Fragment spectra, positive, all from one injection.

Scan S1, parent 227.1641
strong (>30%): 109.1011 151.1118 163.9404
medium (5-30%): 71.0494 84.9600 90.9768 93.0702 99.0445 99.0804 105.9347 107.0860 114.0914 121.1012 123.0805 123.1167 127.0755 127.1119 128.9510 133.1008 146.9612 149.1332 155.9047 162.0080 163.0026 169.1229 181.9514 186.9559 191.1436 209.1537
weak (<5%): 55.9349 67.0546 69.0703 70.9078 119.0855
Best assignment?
Likely formula C13H22O3 ([M+H]+, ion C13H23O3+). Observed at 2.9 min.
Possible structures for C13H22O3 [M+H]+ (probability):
  19% 6,6-dimethyl-2,5,10-undecanetrione, CC(=O)CCCC(C)(C)C(=O)CCC(C)=O
  81% other
Peaks:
  m/z 209.1537 C13H21O2+
  m/z 191.1436 C13H19O+
  m/z 169.1229 C10H17O2+
  m/z 151.1118 C10H15O+
  m/z 149.1332 C11H17+
  m/z 133.1008 C10H13+
  m/z 127.1119 C8H15O+
  m/z 127.0755 C7H11O2+
  m/z 123.1167 C9H15+
  m/z 123.0805 C8H11O+
  m/z 121.1012 C9H13+
  m/z 119.0855 C9H11+
  m/z 109.1011 C8H13+
  m/z 107.0860 C8H11+
  m/z 99.0804 C6H11O+
  m/z 99.0445 C5H7O2+
  m/z 93.0702 C7H9+
  m/z 71.0494 C4H7O+
  m/z 69.0703 C5H9+
  m/z 67.0546 C5H7+

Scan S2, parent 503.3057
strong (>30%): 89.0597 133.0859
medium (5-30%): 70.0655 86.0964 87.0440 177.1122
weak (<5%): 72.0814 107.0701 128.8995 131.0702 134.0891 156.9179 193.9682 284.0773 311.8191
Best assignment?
Level 2: undecaethylene glycol | C22H46O12 | [M+H]+ | OCCOCCOCCOCCOCCOCCOCCOCCOCCOCCOCCO. Belongs to Organic oxygen compounds / Organooxygen compounds. Observed at 2.9 min.
Peaks:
  m/z 177.1122 C8H17O4+ (*CCOCCOCCOCCO)
  m/z 133.0859 C6H13O3+ (*CCOCCOCCO)
  m/z 131.0702 C6H11O3+
  m/z 107.0701 C4H11O3+ (*OCCOCCO)
  m/z 89.0597 C4H9O2+ (*CCOCCO)
  m/z 87.0440 C4H7O2+

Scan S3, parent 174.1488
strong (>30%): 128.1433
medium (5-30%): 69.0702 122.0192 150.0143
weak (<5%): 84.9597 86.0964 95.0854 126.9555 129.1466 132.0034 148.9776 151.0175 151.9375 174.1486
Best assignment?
Likely formula C9H19NO2 ([M+H]+, ion C9H20NO2+). Class: Carboxylic acids and derivatives. Observed at 2.9 min.
Possible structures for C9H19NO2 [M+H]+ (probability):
  30% 2-Aminononanoic acid, CCCCCCCC(N)C(=O)O
  3% 2-amino-2-methyloctanoic acid, CCCCCCC(C)(N)C(=O)O
  67% other
Peaks:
  m/z 174.1486 C9H20NO2+ precursor
  m/z 128.1433 C8H18N+
  m/z 69.0702 C5H9+

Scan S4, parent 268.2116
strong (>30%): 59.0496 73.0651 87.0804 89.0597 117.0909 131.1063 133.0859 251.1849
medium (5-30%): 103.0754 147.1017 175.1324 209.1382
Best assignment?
Likely formula C12H26O5 ([M+NH4]+, ion C12H30NO5+). Class: Organooxygen compounds. Observed at 3.0 min.
Possible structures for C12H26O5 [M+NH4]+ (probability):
  30% 1-[2-[2-[2-(2-methoxyethoxy)ethoxy]ethoxy]ethoxy]propane, CCCOCCOCCOCCOCCOC
  70% other
Peaks:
  m/z 251.1849 C12H27O5+
  m/z 209.1382 C9H21O5+
  m/z 175.1324 C9H19O3+
  m/z 147.1017 C7H15O3+
  m/z 133.0859 C6H13O3+
  m/z 131.1063 C7H15O2+
  m/z 117.0909 C6H13O2+
  m/z 103.0754 C5H11O2+
  m/z 89.0597 C4H9O2+
  m/z 87.0804 C5H11O+
  m/z 73.0651 C4H9O+
  m/z 59.0496 C3H7O+

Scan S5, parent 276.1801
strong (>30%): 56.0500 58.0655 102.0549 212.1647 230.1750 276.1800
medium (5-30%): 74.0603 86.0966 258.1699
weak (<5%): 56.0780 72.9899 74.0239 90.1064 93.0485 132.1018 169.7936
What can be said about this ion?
Likely formula C13H25NO5 ([M+H]+, ion C13H26NO5+). Class: Carboxylic acids and derivatives. Observed at 3.0 min.
Peaks:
  m/z 276.1800 C13H26NO5+ precursor
  m/z 258.1699 C13H24NO4+
  m/z 230.1750 C12H24NO3+
  m/z 212.1647 C12H22NO2+
  m/z 132.1018 C6H14NO2+
  m/z 102.0549 C4H8NO2+
  m/z 86.0966 C5H12N+
  m/z 74.0603 C3H8NO+
  m/z 58.0655 C3H8N+
  m/z 56.0500 C3H6N+

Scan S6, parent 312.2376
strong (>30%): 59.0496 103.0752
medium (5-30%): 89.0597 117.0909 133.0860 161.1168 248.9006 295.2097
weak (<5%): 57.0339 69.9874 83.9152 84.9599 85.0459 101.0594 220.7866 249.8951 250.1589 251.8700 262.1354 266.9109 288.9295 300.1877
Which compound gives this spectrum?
Likely formula C14H30O6 ([M+NH4]+, ion C14H34NO6+). Class: Organooxygen compounds. Observed at 3.0 min.
Possible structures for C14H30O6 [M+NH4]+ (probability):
  20% COCCOCCCOCCCOCCOCCOC (in silico)
  80% other
Peaks:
  m/z 161.1168 C8H17O3+
  m/z 133.0860 C6H13O3+
  m/z 117.0909 C6H13O2+
  m/z 103.0752 C5H11O2+
  m/z 89.0597 C4H9O2+
  m/z 59.0496 C3H7O+

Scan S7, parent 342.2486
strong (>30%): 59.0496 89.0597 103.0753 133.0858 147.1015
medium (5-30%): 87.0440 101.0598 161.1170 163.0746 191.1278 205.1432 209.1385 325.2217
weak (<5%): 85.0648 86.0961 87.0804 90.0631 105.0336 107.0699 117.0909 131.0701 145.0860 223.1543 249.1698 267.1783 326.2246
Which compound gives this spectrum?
Likely formula C15H32O7 ([M+NH4]+, ion C15H36NO7+). Class: Organooxygen compounds. Observed at 2.9 min.
Possible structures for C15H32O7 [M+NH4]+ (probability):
  11% CCOCCOCCOCCOCCOCCOCCOC
  8% COCCOCCCOCCOCCOCCOCCOC (in silico)
  3% OCCCOCCCOCCCOCCOCCOCCO (in silico)
  78% other
Peaks:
  m/z 325.2217 C15H33O7+
  m/z 209.1385 C9H21O5+
  m/z 163.0746 C10H11O2+
  m/z 161.1170 C8H17O3+
  m/z 147.1015 C7H15O3+
  m/z 133.0858 C6H13O3+
  m/z 117.0909 C6H13O2+
  m/z 105.0336 C7H5O+
  m/z 103.0753 C5H11O2+
  m/z 101.0598 C5H9O2+
  m/z 89.0597 C4H9O2+
  m/z 87.0440 C4H7O2+
  m/z 59.0496 C3H7O+

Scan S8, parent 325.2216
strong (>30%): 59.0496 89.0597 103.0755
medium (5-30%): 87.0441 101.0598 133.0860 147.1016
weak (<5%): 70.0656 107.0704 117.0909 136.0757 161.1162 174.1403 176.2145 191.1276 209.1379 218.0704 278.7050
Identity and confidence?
Likely formula C15H32O7 ([M+H]+, ion C15H33O7+). Class: Organooxygen compounds. Observed at 2.9 min.
Possible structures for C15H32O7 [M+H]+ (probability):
  6% OCCCOCCCOCCCOCCOCCOCCO (in silico)
  5% CCOCCOCCOCCOCCOCCOCCOC
  3% COCCOCCCOCCOCCOCCOCCOC (in silico)
  86% other
Peaks:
  m/z 147.1016 C7H15O3+
  m/z 133.0860 C6H13O3+
  m/z 103.0755 C5H11O2+
  m/z 101.0598 C5H9O2+
  m/z 89.0597 C4H9O2+
  m/z 87.0441 C4H7O2+
  m/z 59.0496 C3H7O+

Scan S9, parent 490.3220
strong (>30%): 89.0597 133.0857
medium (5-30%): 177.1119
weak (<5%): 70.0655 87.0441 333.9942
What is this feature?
Likely formula C21H44O11 ([M+NH4]+, ion C21H48NO11+). Class: Organooxygen compounds. Observed at 2.9 min.
Possible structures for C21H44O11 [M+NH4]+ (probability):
  30% COCCOCCOCCOCCOCCOCCOCCOCCOCCOCCO
  3% OCCOCCOCCOCCOCCCOCCOCCOCCOCCOCCO (in silico)
  3% CC(O)COCCOCCOCCOCCOCCOCCOCCOCCOCCO
  64% other
Peaks:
  m/z 177.1119 C8H17O4+
  m/z 133.0857 C6H13O3+
  m/z 89.0597 C4H9O2+
  m/z 87.0441 C4H7O2+

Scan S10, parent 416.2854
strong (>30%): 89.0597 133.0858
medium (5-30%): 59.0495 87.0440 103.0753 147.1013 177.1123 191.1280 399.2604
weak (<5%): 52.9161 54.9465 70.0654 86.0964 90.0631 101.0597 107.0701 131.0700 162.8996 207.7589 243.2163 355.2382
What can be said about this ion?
Likely formula C18H38O9 ([M+NH4]+, ion C18H42NO9+). Class: Organooxygen compounds. Observed at 2.9 min.
Possible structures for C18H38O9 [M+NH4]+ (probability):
  13% CC(O)COC(C)COCCOCCOCCOCCOCCOCCO (in silico)
  5% COCCOCCOCCOCCOCCOCCOCCOCCCO
  5% COCCOCCOCCOCCOCCOCCOCCOCCOC
  3% CC(CO)OCC(C)OCCOCCOCCOCCOCCOCCO (in silico)
  74% other
Peaks:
  m/z 399.2604 C18H39O9+
  m/z 191.1280 C9H19O4+
  m/z 177.1123 C8H17O4+
  m/z 147.1013 C7H15O3+
  m/z 133.0858 C6H13O3+
  m/z 103.0753 C5H11O2+
  m/z 89.0597 C4H9O2+
  m/z 87.0440 C4H7O2+
  m/z 59.0495 C3H7O+

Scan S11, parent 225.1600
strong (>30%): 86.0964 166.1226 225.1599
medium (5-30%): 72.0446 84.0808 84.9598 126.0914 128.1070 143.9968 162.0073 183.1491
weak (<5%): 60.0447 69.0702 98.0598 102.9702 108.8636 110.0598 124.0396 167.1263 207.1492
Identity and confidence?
Likely formula C12H20N2O2 ([M+H]+, ion C12H21N2O2+). Observed at 3.0 min.
Peaks:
  m/z 225.1599 C12H21N2O2+ precursor
  m/z 207.1492 C12H19N2O+
  m/z 183.1491 C10H19N2O+
  m/z 166.1226 C10H16NO+
  m/z 128.1070 C7H14NO+
  m/z 126.0914 C7H12NO+
  m/z 98.0598 C5H8NO+
  m/z 86.0964 C5H12N+
  m/z 84.0808 C5H10N+
  m/z 72.0446 C3H6NO+
  m/z 69.0702 C5H9+
  m/z 60.0447 C2H6NO+

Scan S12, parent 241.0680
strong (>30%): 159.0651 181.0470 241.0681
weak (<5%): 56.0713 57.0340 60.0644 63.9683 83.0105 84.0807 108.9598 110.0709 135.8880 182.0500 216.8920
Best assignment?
triacetin, CC(=O)OCC(COC(C)=O)OC(C)=O; C9H14O6, [M+Na]+. No standard was run. Class: Glycerolipids. Observed at 2.9 min.
Possible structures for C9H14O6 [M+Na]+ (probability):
  90% triacetin, CC(=O)OCC(COC(C)=O)OC(C)=O
  10% other
Peaks:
  m/z 241.0681 C9H14NaO6+ precursor
  m/z 181.0470 C7H10NaO4+
  m/z 159.0651 C7H11O4+

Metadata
Organism: Homo sapiens
MS platform: Q Exactive
Preparation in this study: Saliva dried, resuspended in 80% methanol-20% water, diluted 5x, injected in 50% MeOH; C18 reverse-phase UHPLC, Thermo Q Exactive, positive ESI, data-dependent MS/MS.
Sample metadata: material: saliva; time: 16:00 h; extract: 80% methanol
Project: SEED - Saliva Dataset
